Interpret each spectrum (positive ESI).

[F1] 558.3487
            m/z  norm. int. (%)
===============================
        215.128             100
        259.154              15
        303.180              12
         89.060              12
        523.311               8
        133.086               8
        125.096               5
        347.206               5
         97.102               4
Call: Ion C25H52NO12+, likely [M+NH4]+ of C25H48O12; structure open. (p = 1.00). RT 6.7 min.
Annotated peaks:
  89.060 C4H9O2+
  97.102 C7H13+
  125.096 C8H13O+
  133.086 C6H13O3+
  215.128 C11H19O4+
  259.154 C13H23O5+
  303.180 C15H27O6+
  523.311 C25H47O11+ (H2O + NH3 lost)
Ranked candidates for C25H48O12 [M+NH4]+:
  O=C(O)CCCCCCCC(=O)OCCOCCOCCOCCOCCOCCOCCOCCO (in silico), p=0.13
  O=C(CCCCCCCC(=O)OCCOCCOCCOCCO)OCCOCCOCCOCCO (in silico), p=0.09
  not listed, p=0.78

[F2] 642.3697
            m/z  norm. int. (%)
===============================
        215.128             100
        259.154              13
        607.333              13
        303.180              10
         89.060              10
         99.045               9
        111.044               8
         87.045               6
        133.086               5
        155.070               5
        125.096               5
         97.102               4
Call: Tentative composition C29H56NO14+. (p = 0.51). RT 6.7 min.
Annotated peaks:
  87.045 C4H7O2+
  89.060 C4H9O2+
  97.102 C7H13+
  99.045 C5H7O2+
  111.044 C6H7O2+
  125.096 C8H13O+
  133.086 C6H13O3+
  155.070 C8H11O3+
  215.128 C11H19O4+
  259.154 C13H23O5+
  303.180 C15H27O6+
  607.333 C29H51O13+ (H2O + NH3 lost)

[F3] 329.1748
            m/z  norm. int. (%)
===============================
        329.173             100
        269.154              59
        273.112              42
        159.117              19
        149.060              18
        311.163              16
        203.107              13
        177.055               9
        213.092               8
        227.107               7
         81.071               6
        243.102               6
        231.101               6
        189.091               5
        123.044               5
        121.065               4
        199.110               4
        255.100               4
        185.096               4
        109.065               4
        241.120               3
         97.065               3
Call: No annotation. RT 6.7 min.

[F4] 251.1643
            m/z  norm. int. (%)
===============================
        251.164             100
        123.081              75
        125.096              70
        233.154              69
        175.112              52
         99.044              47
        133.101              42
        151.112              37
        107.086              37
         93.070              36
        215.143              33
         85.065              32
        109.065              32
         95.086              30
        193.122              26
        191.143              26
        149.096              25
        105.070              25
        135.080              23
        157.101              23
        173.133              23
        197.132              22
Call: Ion formula C15H23O3+; adduct and structure open. (p = 1.00). RT 6.7 min.
Annotated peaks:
  85.065 C5H9O+ (C10H14O2 lost)
  93.070 C7H9+ (C8H14O3 lost)
  95.086 C7H11+ (C8H12O3 lost)
  99.044 C5H7O2+ (C10H16O lost)
  105.070 C8H9+ (C7H14O3 lost)
  107.086 C8H11+ (C7H12O3 lost)
  109.065 C7H9O+ (C8H14O2 lost)
  123.081 C8H11O+ (C7H12O2 lost)
  125.096 C8H13O+ (C7H10O2 lost)
  133.101 C10H13+ (C5H10O3 lost)
  135.080 C9H11O+ (C6H12O2 lost)
  149.096 C10H13O+ (C5H10O2 lost)
  151.112 C10H15O+ (C5H8O2 lost)
  157.101 C12H13+ (C3H10O3 lost)
  173.133 C13H17+ (C2H6O3 lost)
  175.112 C12H15O+ (C3H8O2 lost)
  191.143 C13H19O+ (C2H4O2 lost)
  193.122 C12H17O2+ (C3H6O lost)
  197.132 C15H17+ (3 H2O lost)
  215.143 C15H19O+ (2 H2O lost)
  233.154 C15H21O2+ (H2O lost)
  251.164 C15H23O3+ precursor

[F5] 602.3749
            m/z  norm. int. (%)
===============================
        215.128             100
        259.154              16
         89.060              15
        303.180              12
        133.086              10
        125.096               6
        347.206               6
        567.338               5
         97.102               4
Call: Ion C27H56NO13+, likely [M+NH4]+ of C27H52O13; structure open. (p = 0.98). RT 6.8 min.
Annotated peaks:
  89.060 C4H9O2+
  97.102 C7H13+
  125.096 C8H13O+
  133.086 C6H13O3+
  215.128 C11H19O4+
  259.154 C13H23O5+
  303.180 C15H27O6+
  567.338 C27H51O12+ (H2O + NH3 lost)
Ranked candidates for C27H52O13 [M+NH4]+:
  O=C(O)CCCCCCCC(=O)OCCOCCOCCOCCOCCOCCOCCOCCOCCO (in silico), p=0.15
  O=C(CCCCCCCC(=O)OCCOCCOCCOCCOCCO)OCCOCCOCCOCCO (in silico), p=0.07
  not listed, p=0.78

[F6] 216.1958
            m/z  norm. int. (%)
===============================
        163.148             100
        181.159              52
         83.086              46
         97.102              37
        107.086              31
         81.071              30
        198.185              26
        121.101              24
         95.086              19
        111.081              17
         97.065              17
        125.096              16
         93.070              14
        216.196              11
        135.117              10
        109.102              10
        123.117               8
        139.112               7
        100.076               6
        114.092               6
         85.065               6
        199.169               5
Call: Ion formula C12H26NO2+; adduct and structure open. (p = 1.00). RT 6.8 min.
Annotated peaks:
  81.071 C6H9+ (C6H17NO2 lost)
  83.086 C6H11+ (C6H15NO2 lost)
  85.065 C5H9O+ (C7H17NO lost)
  93.070 C7H9+ (C5H17NO2 lost)
  95.086 C7H11+ (C5H15NO2 lost)
  97.065 C6H9O+ (C6H17NO lost)
  97.102 C7H13+ (C5H13NO2 lost)
  100.076 C5H10NO+ (C7H16O lost)
  107.086 C8H11+ (C4H15NO2 lost)
  109.102 C8H13+ (C4H13NO2 lost)
  111.081 C7H11O+ (C5H15NO lost)
  114.092 C6H12NO+ (C6H14O lost)
  121.101 C9H13+ (C3H13NO2 lost)
  123.117 C9H15+ (C3H11NO2 lost)
  135.117 C10H15+ (C2H11NO2 lost)
  139.112 C9H15O+ (C3H11NO lost)
  163.148 C12H19+ (2 H2O + NH3 lost)
  181.159 C12H21O+ (H2O + NH3 lost)
  198.185 C12H24NO+ (H2O lost)
  199.169 C12H23O2+ (NH3 lost)
  216.196 C12H26NO2+ precursor

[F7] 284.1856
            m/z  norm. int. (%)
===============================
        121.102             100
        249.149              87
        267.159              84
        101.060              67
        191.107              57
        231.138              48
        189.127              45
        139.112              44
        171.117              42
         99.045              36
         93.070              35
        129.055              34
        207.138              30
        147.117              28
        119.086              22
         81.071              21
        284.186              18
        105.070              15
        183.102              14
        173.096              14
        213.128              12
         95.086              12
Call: Ion formula C15H26NO4+; adduct and structure open. (p = 1.00). RT 6.8 min.
Annotated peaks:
  81.071 C6H9+
  93.070 C7H9+ (C8H17NO4 lost)
  95.086 C7H11+ (C8H15NO4 lost)
  99.045 C5H7O2+ (C10H19NO2 lost)
  101.060 C5H9O2+ (C10H17NO2 lost)
  105.070 C8H9+ (C7H17NO4 lost)
  119.086 C9H11+ (C6H15NO4 lost)
  121.102 C9H13+ (C6H13NO4 lost)
  129.055 C6H9O3+ (C9H17NO lost)
  139.112 C9H15O+ (C6H11NO3 lost)
  147.117 C11H15+ (C4H11NO4 lost)
  171.117 C13H15+ (C2H11NO4 lost)
  173.096 C12H13O+ (C3H13NO3 lost)
  183.102 C10H15O3+ (C5H11NO lost)
  189.127 C13H17O+ (C2H9NO3 lost)
  191.107 C12H15O2+ (C3H11NO2 lost)
  207.138 C13H19O2+ (C2H7NO2 lost)
  213.128 C15H17O+ (H9NO3 lost)
  231.138 C15H19O2+ (2 H2O + NH3 lost)
  249.149 C15H21O3+ (H2O + NH3 lost)
  267.159 C15H23O4+ (NH3 lost)
  284.186 C15H26NO4+ precursor

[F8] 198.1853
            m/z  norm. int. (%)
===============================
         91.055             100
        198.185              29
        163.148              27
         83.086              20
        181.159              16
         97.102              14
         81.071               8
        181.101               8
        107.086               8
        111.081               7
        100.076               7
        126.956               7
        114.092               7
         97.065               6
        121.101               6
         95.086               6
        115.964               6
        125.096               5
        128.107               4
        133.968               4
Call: Ion formula C12H24NO+; adduct and structure open. (p = 0.99). RT 6.8 min.
Annotated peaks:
  81.071 C6H9+ (C6H15NO lost)
  83.086 C6H11+ (C6H13NO lost)
  91.055 C7H7+ (C5H17NO lost)
  95.086 C7H11+ (C5H13NO lost)
  97.065 C6H9O+ (C6H15N lost)
  97.102 C7H13+ (C5H11NO lost)
  100.076 C5H10NO+ (C7H14 lost)
  107.086 C8H11+ (C4H13NO lost)
  111.081 C7H11O+ (C5H13N lost)
  114.092 C6H12NO+ (C6H12 lost)
  121.101 C9H13+ (C3H11NO lost)
  125.096 C8H13O+ (C4H11N lost)
  128.107 C7H14NO+ (C5H10 lost)
  163.148 C12H19+ (H2O + NH3 lost)
  181.159 C12H21O+ (NH3 lost)
  198.185 C12H24NO+ precursor

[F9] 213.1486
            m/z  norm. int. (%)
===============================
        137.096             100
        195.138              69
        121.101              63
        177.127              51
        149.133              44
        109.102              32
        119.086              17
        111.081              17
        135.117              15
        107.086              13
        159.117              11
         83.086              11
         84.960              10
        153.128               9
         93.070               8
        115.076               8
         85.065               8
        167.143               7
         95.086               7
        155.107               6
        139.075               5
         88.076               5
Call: Ion C12H21O3+, likely [M+H]+ of C12H20O3; structure open. (p = 0.94). RT 6.8 min.
Annotated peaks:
  83.086 C6H11+ (C6H10O3 lost)
  85.065 C5H9O+ (C7H12O2 lost)
  93.070 C7H9+ (C5H12O3 lost)
  95.086 C7H11+ (C5H10O3 lost)
  107.086 C8H11+ (C4H10O3 lost)
  109.102 C8H13+ (C4H8O3 lost)
  111.081 C7H11O+ (C5H10O2 lost)
  115.076 C6H11O2+ (C6H10O lost)
  119.086 C9H11+ (C3H10O3 lost)
  121.101 C9H13+ (C3H8O3 lost)
  135.117 C10H15+ (C2H6O3 lost)
  137.096 C9H13O+ (C3H8O2 lost)
  139.075 C8H11O2+ (C4H10O lost)
  149.133 C11H17+ (CH2O2 + H2O lost)
  153.128 C10H17O+ (C2H4O2 lost)
  155.107 C9H15O2+ (C3H6O lost)
  159.117 C12H15+ (3 H2O lost)
  167.143 C11H19O+ (CH2O2 lost)
  177.127 C12H17O+ (2 H2O lost)
  195.138 C12H19O2+ (H2O lost)

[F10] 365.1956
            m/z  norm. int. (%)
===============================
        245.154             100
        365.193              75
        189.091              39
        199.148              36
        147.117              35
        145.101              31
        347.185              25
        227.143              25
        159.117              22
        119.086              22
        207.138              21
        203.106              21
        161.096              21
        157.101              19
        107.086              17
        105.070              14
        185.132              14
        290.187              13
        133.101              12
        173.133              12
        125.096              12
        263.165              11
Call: No annotation. RT 6.8 min.

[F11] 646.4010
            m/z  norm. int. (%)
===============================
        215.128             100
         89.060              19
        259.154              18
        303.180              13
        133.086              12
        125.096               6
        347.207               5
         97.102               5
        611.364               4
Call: Ion C29H60NO14+, likely [M+NH4]+ of C29H56O14; structure open. (p = 0.99). RT 6.8 min.
Annotated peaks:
  89.060 C4H9O2+
  97.102 C7H13+
  125.096 C8H13O+
  133.086 C6H13O3+
  215.128 C11H19O4+
  259.154 C13H23O5+
  303.180 C15H27O6+
  347.207 C17H31O7+
  611.364 C29H55O13+ (H2O + NH3 lost)
Ranked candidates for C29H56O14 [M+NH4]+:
  O=C(O)CCCCCCCC(=O)OCCOCCOCCOCCOCCOCCOCCOCCOCCOCCO (in silico), p=0.16
  not listed, p=0.84

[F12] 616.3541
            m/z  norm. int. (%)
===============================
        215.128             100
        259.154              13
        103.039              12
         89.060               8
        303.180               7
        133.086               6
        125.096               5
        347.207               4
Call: Ion C27H54NO14+, likely [M+NH4]+ of C27H50O14; structure open. (p = 0.99). RT 6.9 min.
Annotated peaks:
  89.060 C4H9O2+
  103.039 C4H7O3+
  125.096 C8H13O+
  133.086 C6H13O3+
  215.128 C11H19O4+
  259.154 C13H23O5+
  303.180 C15H27O6+
  347.207 C17H31O7+

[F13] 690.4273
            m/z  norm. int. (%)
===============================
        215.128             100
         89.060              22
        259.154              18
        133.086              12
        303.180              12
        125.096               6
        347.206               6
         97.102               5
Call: Ion C31H64NO15+, likely [M+NH4]+ of C31H60O15; structure open. (p = 0.98). RT 6.9 min.
Annotated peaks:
  89.060 C4H9O2+
  97.102 C7H13+
  125.096 C8H13O+
  133.086 C6H13O3+
  215.128 C11H19O4+
  259.154 C13H23O5+
  303.180 C15H27O6+
  347.206 C17H31O7+
Ranked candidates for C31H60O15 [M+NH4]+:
  O=C(O)CCCCCCCC(=O)OCCOCCOCCOCCOCCOCCOCCOCCOCCOCCOCCO (in silico), p=0.20
  not listed, p=0.80

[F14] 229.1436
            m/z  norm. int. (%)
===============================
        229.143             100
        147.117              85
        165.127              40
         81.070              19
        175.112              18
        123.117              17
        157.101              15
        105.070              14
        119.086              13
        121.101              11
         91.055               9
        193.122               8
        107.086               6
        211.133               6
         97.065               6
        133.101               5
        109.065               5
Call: Tentative: FA 12:2;O2 (C12H20O4, [M+H]+). (fatty acid). RT 6.9 min.
Annotated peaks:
  81.070 C6H9+ (C6H12O4 lost)
  91.055 C7H7+ (C5H14O4 lost)
  97.065 C6H9O+ (C6H12O3 lost)
  105.070 C8H9+ (C4H12O4 lost)
  107.086 C8H11+ (C4H10O4 lost)
  109.065 C7H9O+ (C5H12O3 lost)
  119.086 C9H11+ (C3H10O4 lost)
  121.101 C9H13+ (C3H8O4 lost)
  123.117 C9H15+ (C3H6O4 lost)
  133.101 C10H13+ (C2H8O4 lost)
  147.117 C11H15+ (CH6O4 lost)
  157.101 C12H13+ (H8O4 lost)
  165.127 C11H17O+ (CH2O2 + H2O lost)
  175.112 C12H15O+ (3 H2O lost)
  193.122 C12H17O2+ (2 H2O lost)
  229.143 C12H21O4+ precursor

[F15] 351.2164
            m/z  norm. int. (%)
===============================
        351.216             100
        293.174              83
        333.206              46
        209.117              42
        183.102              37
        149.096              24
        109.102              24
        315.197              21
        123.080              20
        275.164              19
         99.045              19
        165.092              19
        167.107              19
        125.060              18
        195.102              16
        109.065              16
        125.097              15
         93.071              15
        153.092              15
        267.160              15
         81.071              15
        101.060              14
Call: Ion formula C20H31O5+; adduct and structure open. (p = 1.00). RT 7.0 min.
Annotated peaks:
  81.071 C6H9+
  93.071 C7H9+
  99.045 C5H7O2+
  101.060 C5H9O2+
  109.065 C7H9O+
  109.102 C8H13+
  123.080 C8H11O+
  125.060 C7H9O2+
  125.097 C8H13O+
  149.096 C10H13O+
  153.092 C9H13O2+ (C11H18O3 lost)
  165.092 C10H13O2+ (C10H18O3 lost)
  167.107 C10H15O2+ (C10H16O3 lost)
  183.102 C10H15O3+ (C10H16O2 lost)
  195.102 C11H15O3+ (C9H16O2 lost)
  209.117 C12H17O3+ (C8H14O2 lost)
  267.160 C15H23O4+ (C5H8O lost)
  293.174 C17H25O4+ (C3H6O lost)
  315.197 C20H27O3+ (2 H2O lost)
  351.216 C20H31O5+ precursor

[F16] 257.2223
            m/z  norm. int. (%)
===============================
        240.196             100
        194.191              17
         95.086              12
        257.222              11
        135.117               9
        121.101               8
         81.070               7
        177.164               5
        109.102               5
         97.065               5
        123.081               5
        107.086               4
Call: Ion C14H29N2O2+, likely [M+H]+ of C14H28N2O2; structure open. (p = 0.78). RT 7.0 min.
Annotated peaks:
  81.070 C6H9+ (C8H20N2O2 lost)
  95.086 C7H11+ (C7H18N2O2 lost)
  97.065 C6H9O+ (C8H20N2O lost)
  107.086 C8H11+ (C6H18N2O2 lost)
  109.102 C8H13+ (C6H16N2O2 lost)
  121.101 C9H13+ (C5H16N2O2 lost)
  123.081 C8H11O+ (C6H18N2O lost)
  135.117 C10H15+ (C4H14N2O2 lost)
  177.164 C13H21+ (CH8N2O2 lost)
  194.191 C13H24N+ (CH5NO2 lost)
  240.196 C14H26NO2+ (NH3 lost)
  257.222 C14H29N2O2+ precursor
Ranked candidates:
  tetradecanediamide, NC(=O)CCCCCCCCCCCCC(N)=O as [M+H]+, p=0.44
  13-cyanotridecanoic acid, N#CCCCCCCCCCCCCC(=O)O as [M+NH4]+, p=0.07
  not listed, p=0.49

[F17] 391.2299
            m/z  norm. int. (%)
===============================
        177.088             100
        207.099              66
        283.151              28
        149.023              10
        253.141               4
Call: C15H30N6O6, seen as [M+H]+. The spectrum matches Hexa(methoxymethyl)melamine, COCN(COC)c1nc(N(COC)COC)nc(N(COC)COC)n1 (MSI level 2). RT 7.0 min.
Annotated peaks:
  253.141 C9H21N2O6+ (C6H10N4 lost)

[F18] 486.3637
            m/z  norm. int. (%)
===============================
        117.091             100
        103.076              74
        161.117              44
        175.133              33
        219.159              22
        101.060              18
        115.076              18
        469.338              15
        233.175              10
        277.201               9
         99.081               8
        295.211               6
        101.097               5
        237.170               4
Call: Ion C23H52NO9+, likely [M+NH4]+ of C23H48O9; structure open. (p = 0.98). RT 7.0 min.
Annotated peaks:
  99.081 C6H11O+
  101.060 C5H9O2+
  101.097 C6H13O+
  103.076 C5H11O2+
  115.076 C6H11O2+
  117.091 C6H13O2+
  161.117 C8H17O3+
  175.133 C9H19O3+
  219.159 C11H23O4+
  233.175 C12H25O4+
  237.170 C11H25O5+
  469.338 C23H49O9+ (NH3 lost)

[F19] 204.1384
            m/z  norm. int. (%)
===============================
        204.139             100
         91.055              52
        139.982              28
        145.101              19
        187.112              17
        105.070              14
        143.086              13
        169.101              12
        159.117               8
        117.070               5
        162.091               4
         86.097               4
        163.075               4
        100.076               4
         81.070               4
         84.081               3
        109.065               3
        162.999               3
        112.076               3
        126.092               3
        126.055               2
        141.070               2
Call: Ion formula C13H18NO+; adduct and structure open. (p = 1.00). RT 7.0 min.
Annotated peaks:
  81.070 C6H9+ (C7H9NO lost)
  84.081 C5H10N+ (C8H8O lost)
  86.097 C5H12N+ (C8H6O lost)
  91.055 C7H7+ (C6H11NO lost)
  100.076 C5H10NO+ (C8H8 lost)
  105.070 C8H9+ (C5H9NO lost)
  109.065 C7H9O+ (C6H9N lost)
  112.076 C6H10NO+ (C7H8 lost)
  117.070 C9H9+ (C4H9NO lost)
  126.092 C7H12NO+ (C6H6 lost)
  141.070 C11H9+ (C2H9NO lost)
  143.086 C11H11+ (C2H7NO lost)
  145.101 C11H13+ (C2H5NO lost)
  159.117 C12H15+ (CH3NO lost)
  162.091 C10H12NO+ (C3H6 lost)
  169.101 C13H13+ (H2O + NH3 lost)
  187.112 C13H15O+ (NH3 lost)
  204.139 C13H18NO+ precursor

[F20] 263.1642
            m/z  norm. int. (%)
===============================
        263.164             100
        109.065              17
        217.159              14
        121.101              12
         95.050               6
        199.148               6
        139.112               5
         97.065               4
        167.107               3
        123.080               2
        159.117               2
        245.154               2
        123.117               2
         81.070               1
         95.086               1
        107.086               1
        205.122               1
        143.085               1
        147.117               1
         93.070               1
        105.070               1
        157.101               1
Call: Ion C16H23O3+, likely [M+H]+ of C16H22O3; structure open. (p = 0.97). RT 7.0 min.
Annotated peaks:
  81.070 C6H9+ (C10H14O3 lost)
  93.070 C7H9+ (C9H14O3 lost)
  95.050 C6H7O+ (C10H16O2 lost)
  95.086 C7H11+ (C9H12O3 lost)
  97.065 C6H9O+ (C10H14O2 lost)
  105.070 C8H9+ (C8H14O3 lost)
  107.086 C8H11+ (C8H12O3 lost)
  109.065 C7H9O+ (C9H14O2 lost)
  121.101 C9H13+ (C7H10O3 lost)
  123.080 C8H11O+ (C8H12O2 lost)
  123.117 C9H15+ (C7H8O3 lost)
  139.112 C9H15O+ (C7H8O2 lost)
  143.085 C11H11+ (C5H12O3 lost)
  147.117 C11H15+ (C5H8O3 lost)
  157.101 C12H13+ (C4H10O3 lost)
  159.117 C12H15+ (C4H8O3 lost)
  167.107 C10H15O2+ (C6H8O lost)
  199.148 C15H19+ (CH2O2 + H2O lost)
  205.122 C13H17O2+ (C3H6O lost)
  217.159 C15H21O+ (CH2O2 lost)
  245.154 C16H21O2+ (H2O lost)
  263.164 C16H23O3+ precursor

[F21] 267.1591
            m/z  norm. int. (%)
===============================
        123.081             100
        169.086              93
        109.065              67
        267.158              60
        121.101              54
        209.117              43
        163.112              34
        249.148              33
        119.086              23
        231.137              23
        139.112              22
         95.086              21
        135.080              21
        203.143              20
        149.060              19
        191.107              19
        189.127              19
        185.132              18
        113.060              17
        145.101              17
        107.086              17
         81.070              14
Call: Ion formula C15H23O4+; adduct and structure open. (p = 1.00). RT 7.0 min.
Annotated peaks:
  81.070 C6H9+ (C9H14O4 lost)
  95.086 C7H11+ (C8H12O4 lost)
  107.086 C8H11+ (C7H12O4 lost)
  109.065 C7H9O+ (C8H14O3 lost)
  113.060 C6H9O2+ (C9H14O2 lost)
  119.086 C9H11+ (C6H12O4 lost)
  121.101 C9H13+ (C6H10O4 lost)
  123.081 C8H11O+ (C7H12O3 lost)
  135.080 C9H11O+ (C6H12O3 lost)
  139.112 C9H15O+ (C6H8O3 lost)
  145.101 C11H13+ (C4H10O4 lost)
  149.060 C9H9O2+ (C6H14O2 lost)
  163.112 C11H15O+ (C4H8O3 lost)
  169.086 C9H13O3+ (C6H10O lost)
  185.132 C14H17+ (CH6O4 lost)
  189.127 C13H17O+ (C2H6O3 lost)
  191.107 C12H15O2+ (C3H8O2 lost)
  203.143 C14H19O+ (CH2O2 + H2O lost)
  209.117 C12H17O3+ (C3H6O lost)
  267.158 C15H23O4+ precursor

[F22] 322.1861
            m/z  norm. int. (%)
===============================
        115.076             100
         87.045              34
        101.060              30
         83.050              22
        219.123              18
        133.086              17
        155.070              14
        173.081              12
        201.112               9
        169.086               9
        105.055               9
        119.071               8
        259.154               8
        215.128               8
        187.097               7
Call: Ion C14H28NO7+, likely [M+NH4]+ of C14H24O7; structure open. (p = 0.94). RT 7.1 min.
Annotated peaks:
  83.050 C5H7O+
  87.045 C4H7O2+
  101.060 C5H9O2+
  105.055 C4H9O3+
  115.076 C6H11O2+
  119.071 C5H11O3+
  133.086 C6H13O3+ (C8H15NO4 lost)
  155.070 C8H11O3+ (C6H17NO4 lost)
  169.086 C9H13O3+ (C5H15NO4 lost)
  173.081 C8H13O4+ (C6H15NO3 lost)
  187.097 C9H15O4+ (C5H13NO3 lost)
  201.112 C10H17O4+ (C4H11NO3 lost)
  215.128 C11H19O4+ (C3H9NO3 lost)
  219.123 C10H19O5+ (C4H9NO2 lost)
  259.154 C13H23O5+ (CH5NO2 lost)

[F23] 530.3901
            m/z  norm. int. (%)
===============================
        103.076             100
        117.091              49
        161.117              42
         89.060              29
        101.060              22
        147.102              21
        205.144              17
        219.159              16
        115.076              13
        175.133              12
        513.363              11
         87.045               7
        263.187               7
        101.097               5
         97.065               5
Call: Ion C25H56NO10+, likely [M+NH4]+ of C25H52O10; structure open. (p = 0.97). RT 7.1 min.
Annotated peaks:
  87.045 C4H7O2+
  89.060 C4H9O2+
  97.065 C6H9O+
  101.060 C5H9O2+
  101.097 C6H13O+
  103.076 C5H11O2+
  115.076 C6H11O2+
  117.091 C6H13O2+
  147.102 C7H15O3+
  161.117 C8H17O3+
  175.133 C9H19O3+
  205.144 C10H21O4+
  219.159 C11H23O4+
  263.187 C13H27O5+

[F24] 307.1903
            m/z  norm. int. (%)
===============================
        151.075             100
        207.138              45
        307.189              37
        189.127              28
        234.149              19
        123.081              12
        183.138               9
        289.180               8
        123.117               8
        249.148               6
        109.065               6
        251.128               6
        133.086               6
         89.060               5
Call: Ion formula C18H27O4+; adduct and structure open. (p = 1.00). RT 7.1 min.
Annotated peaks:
  109.065 C7H9O+ (C11H18O3 lost)
  123.081 C8H11O+ (C10H16O3 lost)
  123.117 C9H15+ (C9H12O4 lost)
  151.075 C9H11O2+ (C9H16O2 lost)
  183.138 C11H19O2+ (C7H8O2 lost)
  189.127 C13H17O+ (C5H10O3 lost)
  207.138 C13H19O2+ (C5H8O2 lost)
  249.148 C15H21O3+ (C3H6O lost)
  251.128 C14H19O4+ (C4H8 lost)
  289.180 C18H25O3+ (H2O lost)
  307.189 C18H27O4+ precursor

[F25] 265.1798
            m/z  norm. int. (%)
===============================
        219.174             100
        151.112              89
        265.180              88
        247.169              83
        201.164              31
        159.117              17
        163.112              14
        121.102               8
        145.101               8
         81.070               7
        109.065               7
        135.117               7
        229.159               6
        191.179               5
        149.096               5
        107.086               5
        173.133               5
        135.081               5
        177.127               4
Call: Ion formula C16H25O3+; adduct and structure open. (p = 1.00). RT 7.1 min.
Annotated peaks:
  81.070 C6H9+ (C10H16O3 lost)
  107.086 C8H11+ (C8H14O3 lost)
  109.065 C7H9O+ (C9H16O2 lost)
  121.102 C9H13+ (C7H12O3 lost)
  135.081 C9H11O+ (C7H14O2 lost)
  135.117 C10H15+ (C6H10O3 lost)
  145.101 C11H13+ (C5H12O3 lost)
  149.096 C10H13O+ (C6H12O2 lost)
  151.112 C10H15O+ (C6H10O2 lost)
  159.117 C12H15+ (C4H10O3 lost)
  163.112 C11H15O+ (C5H10O2 lost)
  173.133 C13H17+ (C3H8O3 lost)
  177.127 C12H17O+ (C4H8O2 lost)
  191.179 C14H23+ (C2H2O3 lost)
  201.164 C15H21+ (CH2O2 + H2O lost)
  219.174 C15H23O+ (CH2O2 lost)
  229.159 C16H21O+ (2 H2O lost)
  247.169 C16H23O2+ (H2O lost)
  265.180 C16H25O3+ precursor

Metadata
Source: Pseudo-nitzschia delicatissima
Acquired on: Q Exactive
Method: Q Exactive, positive mode, top5 DDA
Material: cell extract
Extract: 20% methanol
Project: Pseudonitzschia Cell Extracts 191228
Keywords: Pseudo-Nitzschia, Metabolomics, GNPS
